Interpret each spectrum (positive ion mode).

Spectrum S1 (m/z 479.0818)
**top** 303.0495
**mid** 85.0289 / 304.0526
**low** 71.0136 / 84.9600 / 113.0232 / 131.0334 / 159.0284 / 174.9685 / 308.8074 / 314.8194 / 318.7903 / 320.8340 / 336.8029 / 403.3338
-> [M+H]+ of Quercetin-3-O-glucuronide (C21H18O13); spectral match. O=C(O)C1OC(Oc2c(-c3ccc(O)c(O)c3)oc3cc(O)cc(O)c3c2=O)C(O)C(O)C1O No standard was run, so an isomer is possible. Retention 286 s.
Fragment ions: m/z 71.0136 C3H3O2+ | m/z 85.0289 C4H5O2+ | m/z 113.0232 C5H5O3+ | m/z 131.0334 C5H7O4+ | m/z 159.0284 C6H7O5+ | m/z 303.0495 C15H11O7+

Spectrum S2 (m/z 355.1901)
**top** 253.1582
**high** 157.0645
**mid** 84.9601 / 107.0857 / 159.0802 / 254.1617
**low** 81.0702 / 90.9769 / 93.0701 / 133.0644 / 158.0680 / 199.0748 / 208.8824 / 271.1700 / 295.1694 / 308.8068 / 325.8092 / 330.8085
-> Likely formula C22H26O4 ([M+H]+, ion C22H27O4+). Class: Steroids and steroid derivatives. Estimated probability 0.95. Retention 257 s.
Fragment ions: m/z 81.0702 C6H9+ | m/z 93.0701 C7H9+ | m/z 107.0857 C8H11+ | m/z 133.0644 C9H9O+ | m/z 157.0645 C11H9O+ | m/z 159.0802 C11H11O+ | m/z 199.0748 C13H11O2+ | m/z 253.1582 C18H21O+ | m/z 295.1694 C20H23O2+
Candidates for C22H26O4 [M+H]+, with the chance of each: CC(=O)Oc1ccc2c(c1)CCC1C2=CCC2(C)C(OC(C)=O)CCC12 (0.35) | something else (0.65)

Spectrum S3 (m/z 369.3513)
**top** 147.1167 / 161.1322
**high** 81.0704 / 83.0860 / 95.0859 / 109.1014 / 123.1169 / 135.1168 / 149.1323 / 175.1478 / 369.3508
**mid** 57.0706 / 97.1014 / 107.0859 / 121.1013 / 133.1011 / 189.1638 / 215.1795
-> Composition C27H45+; not identified further. Estimated probability 1.00. Retention 290 s.
Fragment ions: m/z 57.0706 C4H9+ | m/z 81.0704 C6H9+ | m/z 83.0860 C6H11+ | m/z 95.0859 C7H11+ | m/z 97.1014 C7H13+ | m/z 107.0859 C8H11+ | m/z 109.1014 C8H13+ | m/z 121.1013 C9H13+ | m/z 123.1169 C9H15+ | m/z 133.1011 C10H13+ | m/z 135.1168 C10H15+ | m/z 147.1167 C11H15+ | m/z 149.1323 C11H17+ | m/z 161.1322 C12H17+ | m/z 175.1478 C13H19+ | m/z 189.1638 C14H21+ | m/z 215.1795 C16H23+ | m/z 369.3508 precursor

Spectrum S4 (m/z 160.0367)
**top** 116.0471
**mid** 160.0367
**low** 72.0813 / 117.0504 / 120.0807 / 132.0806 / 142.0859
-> Likely formula C7H7NO2 ([M+Na]+, ion C7H7NNaO2+). Estimated probability 0.95. Retention 89 s.
Fragment ions: m/z 116.0471 C6H7NNa+ | m/z 160.0367 precursor
Candidates for C7H7NO2 [M+Na]+, with the chance of each: 2-Pyridylacetic acid, O=C(O)Cc1ccccn1 (0.12) | 6-methylpyridine-2-carboxylic acid, Cc1cccc(C(=O)O)n1 (0.06) | something else (0.82)

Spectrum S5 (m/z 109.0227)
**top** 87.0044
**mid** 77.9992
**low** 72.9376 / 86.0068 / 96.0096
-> Unassigned. Retention 348 s.

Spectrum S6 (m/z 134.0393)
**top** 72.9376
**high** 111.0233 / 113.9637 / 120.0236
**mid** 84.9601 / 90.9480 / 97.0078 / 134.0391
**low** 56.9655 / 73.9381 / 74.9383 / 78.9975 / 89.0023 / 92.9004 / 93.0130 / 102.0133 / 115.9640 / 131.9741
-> Not annotated. Retention 230 s.

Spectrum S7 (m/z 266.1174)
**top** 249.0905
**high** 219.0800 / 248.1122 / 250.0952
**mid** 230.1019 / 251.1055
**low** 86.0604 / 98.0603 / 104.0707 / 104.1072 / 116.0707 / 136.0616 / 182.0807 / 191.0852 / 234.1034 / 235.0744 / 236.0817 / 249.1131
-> Composition C17H16NO2+; not identified further. Estimated probability 1.00. Retention 101 s.
Fragment ions: m/z 86.0604 C4H8NO+ | m/z 98.0603 C5H8NO+ | m/z 116.0707 C5H10NO2+ | m/z 191.0852 C15H11+ | m/z 219.0800 C16H11O+ | m/z 249.0905 C17H13O2+

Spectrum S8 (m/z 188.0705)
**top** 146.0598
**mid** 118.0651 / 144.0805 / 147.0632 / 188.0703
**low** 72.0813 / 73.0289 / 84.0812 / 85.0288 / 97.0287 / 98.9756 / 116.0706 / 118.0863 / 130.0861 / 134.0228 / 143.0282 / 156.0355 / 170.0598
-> Composition C11H10NO2+; not identified further. Estimated probability 1.00. Retention 105 s.
Fragment ions: m/z 73.0289 C3H5O2+ | m/z 85.0288 C4H5O2+ | m/z 97.0287 C5H5O2+ | m/z 118.0651 C8H8N+ | m/z 134.0228 C7H4NO2+ | m/z 144.0805 C10H10N+ | m/z 146.0598 C9H8NO+ | m/z 170.0598 C11H8NO+ | m/z 188.0703 precursor

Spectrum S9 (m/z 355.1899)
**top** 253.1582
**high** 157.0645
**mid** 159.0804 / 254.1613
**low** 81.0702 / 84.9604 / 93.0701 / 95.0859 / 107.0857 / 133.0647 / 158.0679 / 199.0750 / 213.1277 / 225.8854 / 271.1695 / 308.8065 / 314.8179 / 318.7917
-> Likely formula C22H26O4 ([M+H]+, ion C22H27O4+). Estimated probability 0.96. Retention 289 s.
Fragment ions: m/z 81.0702 C6H9+ | m/z 93.0701 C7H9+ | m/z 107.0857 C8H11+ | m/z 133.0647 C9H9O+ | m/z 157.0645 C11H9O+ | m/z 159.0804 C11H11O+ | m/z 199.0750 C13H11O2+ | m/z 253.1582 C18H21O+
Candidates for C22H26O4 [M+H]+, with the chance of each: CC(=O)Oc1ccc2c(c1)CCC1C2=CCC2(C)C(OC(C)=O)CCC12 (0.36) | something else (0.64)

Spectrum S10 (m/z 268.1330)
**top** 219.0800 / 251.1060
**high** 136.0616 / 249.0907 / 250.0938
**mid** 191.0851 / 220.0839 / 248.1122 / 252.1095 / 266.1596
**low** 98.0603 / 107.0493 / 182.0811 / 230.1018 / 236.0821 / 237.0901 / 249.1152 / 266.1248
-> Composition C17H18NO2+; not identified further. Estimated probability 1.00. Retention 100 s.
Fragment ions: m/z 98.0603 C5H8NO+ | m/z 107.0493 C7H7O+ | m/z 191.0851 C15H11+ | m/z 219.0800 C16H11O+ | m/z 251.1060 C17H15O2+

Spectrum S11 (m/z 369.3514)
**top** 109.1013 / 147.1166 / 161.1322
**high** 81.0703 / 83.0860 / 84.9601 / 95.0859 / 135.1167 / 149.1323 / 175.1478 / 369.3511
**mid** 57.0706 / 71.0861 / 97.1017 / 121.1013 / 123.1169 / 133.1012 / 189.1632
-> Composition C27H45+; not identified further. Estimated probability 1.00. Retention 248 s.
Fragment ions: m/z 57.0706 C4H9+ | m/z 71.0861 C5H11+ | m/z 81.0703 C6H9+ | m/z 83.0860 C6H11+ | m/z 95.0859 C7H11+ | m/z 97.1017 C7H13+ | m/z 109.1013 C8H13+ | m/z 121.1013 C9H13+ | m/z 123.1169 C9H15+ | m/z 133.1012 C10H13+ | m/z 135.1167 C10H15+ | m/z 147.1166 C11H15+ | m/z 149.1323 C11H17+ | m/z 161.1322 C12H17+ | m/z 175.1478 C13H19+ | m/z 189.1632 C14H21+ | m/z 369.3511 precursor

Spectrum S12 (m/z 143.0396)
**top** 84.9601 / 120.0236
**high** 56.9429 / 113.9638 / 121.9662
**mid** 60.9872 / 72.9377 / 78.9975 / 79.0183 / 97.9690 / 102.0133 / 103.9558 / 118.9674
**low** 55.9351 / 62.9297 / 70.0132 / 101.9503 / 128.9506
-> Unknown. Retention 400 s.

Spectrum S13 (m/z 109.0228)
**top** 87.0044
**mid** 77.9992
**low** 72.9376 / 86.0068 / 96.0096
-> No annotation. Retention 371 s.

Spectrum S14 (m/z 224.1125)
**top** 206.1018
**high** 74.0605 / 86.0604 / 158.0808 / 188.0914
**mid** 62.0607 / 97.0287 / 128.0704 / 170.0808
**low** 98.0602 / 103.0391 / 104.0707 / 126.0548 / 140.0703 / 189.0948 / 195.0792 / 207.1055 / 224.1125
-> Likely formula C8H17NO6 ([M+H]+, ion C8H18NO6+). Estimated probability 0.97. Retention 88 s.
Fragment ions: m/z 62.0607 C2H8NO+ | m/z 74.0605 C3H8NO+ | m/z 86.0604 C4H8NO+ | m/z 97.0287 C5H5O2+ | m/z 98.0602 C5H8NO+ | m/z 103.0391 C4H7O3+ | m/z 104.0707 C4H10NO2+ | m/z 126.0548 C6H8NO2+ | m/z 128.0704 C6H10NO2+ | m/z 140.0703 C7H10NO2+ | m/z 158.0808 C7H12NO3+ | m/z 170.0808 C8H12NO3+ | m/z 188.0914 C8H14NO4+ | m/z 206.1018 C8H16NO5+ | m/z 224.1125 precursor
Candidates for C8H17NO6 [M+H]+, with the chance of each: O=CC(NCCO)C(O)C(O)C(O)CO (in silico) (0.12) | 3-(2-hydroxyethylamino)-6-(hydroxymethyl)oxane-2,4,5-triol, OCCNC1C(O)OC(CO)C(O)C1O (0.07) | OCCNCC1OC(O)(CO)C(O)C1O (0.04) | something else (0.77)

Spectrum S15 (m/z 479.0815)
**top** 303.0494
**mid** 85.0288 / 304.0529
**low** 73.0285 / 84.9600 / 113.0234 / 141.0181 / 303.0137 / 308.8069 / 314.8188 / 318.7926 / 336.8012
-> [M+H]+, C21H18O13, O=C(O)C1OC(Oc2c(-c3ccc(O)c(O)c3)oc3cc(O)cc(O)c3c2=O)C(O)C(O)C1O, Quercetin-3-O-glucuronide [level 2] Isomers are not excluded. Retention 263 s.
Fragment ions: m/z 73.0285 C3H5O2+ | m/z 85.0288 C4H5O2+ | m/z 113.0234 C5H5O3+ | m/z 141.0181 C6H5O4+ | m/z 303.0494 C15H11O7+

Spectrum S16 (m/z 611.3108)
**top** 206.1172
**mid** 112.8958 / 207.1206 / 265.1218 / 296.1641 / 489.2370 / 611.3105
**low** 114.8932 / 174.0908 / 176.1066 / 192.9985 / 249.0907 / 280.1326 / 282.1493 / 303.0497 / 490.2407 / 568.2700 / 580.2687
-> Likely formula C37H42N2O6 ([M+H]+, ion C37H43N2O6+). Class: Isoquinolines and derivatives. Estimated probability 0.93. Retention 100 s.
Fragment ions: m/z 176.1066 C11H14NO+ | m/z 206.1172 C12H16NO2+ | m/z 249.0907 C17H13O2+ | m/z 265.1218 C18H17O2+ | m/z 280.1326 C18H18NO2+ | m/z 296.1641 C19H22NO2+ | m/z 568.2700 C35H38NO6+ | m/z 580.2687 C36H38NO6+ | m/z 611.3105 precursor
Candidates for C37H42N2O6 [M+H]+, with the chance of each: Liensinine, COc1cc2c(cc1OC)C(Cc1ccc(O)c(Oc3cc4c(cc3OC)CCN(C)C4Cc3ccc(O)cc3)c1)N(C)CC2 (0.30) | something else (0.70)

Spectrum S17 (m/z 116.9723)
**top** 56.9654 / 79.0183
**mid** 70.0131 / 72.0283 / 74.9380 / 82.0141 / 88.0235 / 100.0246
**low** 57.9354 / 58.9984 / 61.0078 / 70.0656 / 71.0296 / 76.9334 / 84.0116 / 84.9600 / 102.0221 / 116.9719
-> Not annotated. Retention 160 s.

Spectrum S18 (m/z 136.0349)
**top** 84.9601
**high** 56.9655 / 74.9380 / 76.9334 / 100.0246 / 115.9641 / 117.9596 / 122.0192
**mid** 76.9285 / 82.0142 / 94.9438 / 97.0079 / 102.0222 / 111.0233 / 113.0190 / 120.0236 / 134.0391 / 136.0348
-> Unassigned. Retention 195 s.

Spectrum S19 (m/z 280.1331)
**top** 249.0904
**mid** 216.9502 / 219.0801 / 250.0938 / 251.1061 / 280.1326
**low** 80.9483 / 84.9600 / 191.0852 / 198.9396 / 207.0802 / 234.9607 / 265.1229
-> Composition C18H18NO2+; not identified further. Class: Aporphines. Estimated probability 1.00. Retention 132 s.
Fragment ions: m/z 219.0801 C16H11O+ | m/z 249.0904 C17H13O2+ | m/z 251.1061 C17H15O2+ | m/z 280.1326 precursor

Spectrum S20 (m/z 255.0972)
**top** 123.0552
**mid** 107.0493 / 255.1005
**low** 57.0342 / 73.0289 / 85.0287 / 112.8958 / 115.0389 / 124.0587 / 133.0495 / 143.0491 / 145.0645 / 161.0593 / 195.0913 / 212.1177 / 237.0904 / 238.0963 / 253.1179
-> Formula C11H15N2O5, ion [M]+. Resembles Nicotinamide riboside (OC1C(O)C(CO)OC1[n+]1cccc(C(N)=O)c1) but not peak for peak; possibly an isomer. Retention 97 s.
Fragment ions: m/z 57.0342 C3H5O+ | m/z 73.0289 C3H5O2+ | m/z 85.0287 C4H5O2+ | m/z 115.0389 C5H7O3+ | m/z 123.0552 C6H7N2O+ | m/z 133.0495 C5H9O4+ | m/z 255.1005 precursor

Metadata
Organism or sample type: Nelumbo nucifera
MS platform: Q Exactive
Study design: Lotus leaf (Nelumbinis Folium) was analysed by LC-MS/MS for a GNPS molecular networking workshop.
Method: Q Exactive
Material: leaf
Project: Workshop molecular network
Keywords: Lotus leaf (Nelumbinis Folium), GNPS
Repository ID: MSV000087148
